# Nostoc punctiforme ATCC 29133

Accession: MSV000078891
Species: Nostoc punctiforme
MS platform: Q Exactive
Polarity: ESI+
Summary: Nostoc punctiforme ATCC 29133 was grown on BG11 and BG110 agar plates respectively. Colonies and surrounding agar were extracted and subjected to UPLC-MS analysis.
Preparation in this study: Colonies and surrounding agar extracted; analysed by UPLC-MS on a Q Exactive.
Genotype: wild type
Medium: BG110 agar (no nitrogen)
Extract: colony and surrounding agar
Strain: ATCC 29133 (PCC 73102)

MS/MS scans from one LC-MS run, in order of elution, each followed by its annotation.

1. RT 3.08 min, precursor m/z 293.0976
Major: 132.065 [C5H10NO3+], 160.060 [C6H10NO4+ (*CCN(CC(=O)O)CC(=O)O)]
Moderate: 86.060 [C4H8NO+], 88.040 [C3H6NO2+], 114.055 [C5H8NO2+], 133.069, 161.064
Minor: 60.045 [C2H6NO+], 74.061 [C3H8NO+], 102.055 [C4H8NO2+], 126.055 [C6H8NO2+], 167.081 [C8H11N2O2+]
Result: [M+H]+ of EDTA (C10H16N2O8); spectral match. O=C(O)CN(CCN(CC(=O)O)CC(=O)O)CC(=O)O

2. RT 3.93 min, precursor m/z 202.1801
Major: 102.092 [C5H12NO+], 202.180 [C11H24NO2+ precursor]
Moderate: 62.061 [C2H8NO+], 70.066
Minor: 57.071, 72.081, 84.045, 84.081 [C5H10N+], 85.065 [C5H9O+], 86.060, 95.050, 97.029, 101.950, 103.095, 111.044, 114.055, 123.117 [C9H15+ (C2H9NO2 lost)], 125.024, 139.039, 139.982, 146.117 [C7H16NO2+ (C4H8 lost)], 157.061
Result: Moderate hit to 4-Hydroxy-1-(2-hydroxyethyl)-2,2,6,6-tetramethylpiperidine, CC1(C)CC(O)CC(C)(C)N1CCO; C11H23NO2 as [M+H]+. The formula is firmer than the structure.

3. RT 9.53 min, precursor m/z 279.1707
Major: 86.097 [C5H12N+], 149.023 [C8H5O3+]
Moderate: 120.081 [C8H10N+], 150.026
Minor: 57.071, 69.071 [C5H9+], 70.066 [C4H8N+], 87.100, 166.085
Result: Level 3: C15H22N2O3 | [M+H]+ | H-Leu-Phe-OH or isomer | CC(C)CC(N)C(=O)NC(Cc1ccccc1)C(=O)O

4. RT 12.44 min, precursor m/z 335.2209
Major: 67.055 [C5H7+], 69.071 [C5H9+], 79.055 [C6H7+], 81.070 [C6H9+], 87.044, 91.055 [C7H7+], 93.070 [C7H9+], 95.086 [C7H11+], 99.081, 105.070 [C8H9+], 107.086 [C8H11+], 109.065 [C7H9O+], 109.101 [C8H13+], 117.070 [C9H9+], 119.086 [C9H11+], 120.081, 121.101 [C9H13+], 123.081 [C8H11O+], 131.085 [C10H11+], 133.101 [C10H13+], 145.101 [C11H13+], 292.162
Result: Formula C20H30O4, ion [M+H]+. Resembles 7-hydroxy-1,4a-dimethyl-9-oxo-7-propan-2-yl-2,3,4,4b,5,6,10,10a-octahydrophenanthrene-1-carboxylic acid (CC(C)C1(O)C=C2C(=O)CC3C(C)(C(=O)O)CCCC3(C)C2CC1) but not peak for peak; possibly an isomer.

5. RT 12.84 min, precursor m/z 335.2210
Major: 67.055 [C5H7+], 69.070 [C5H9+], 79.055 [C6H7+], 81.070 [C6H9+], 87.044, 91.055 [C7H7+], 93.070 [C7H9+], 95.086 [C7H11+], 97.065 [C6H9O+], 105.070 [C8H9+], 107.086 [C8H11+], 113.060, 117.070 [C9H9+], 119.086 [C9H11+], 121.101 [C9H13+], 123.080 [C8H11O+], 131.085 [C10H11+], 133.101 [C10H13+], 143.085 [C11H11+], 145.101 [C11H13+], 157.101 [C12H13+], 293.135
Result: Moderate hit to 7-hydroxy-1,4a-dimethyl-9-oxo-7-propan-2-yl-2,3,4,4b,5,6,10,10a-octahydrophenanthrene-1-carboxylic acid, CC(C)C1(O)C=C2C(=O)CC3C(C)(C(=O)O)CCCC3(C)C2CC1; C20H30O4 as [M+H]+. The formula is firmer than the structure.
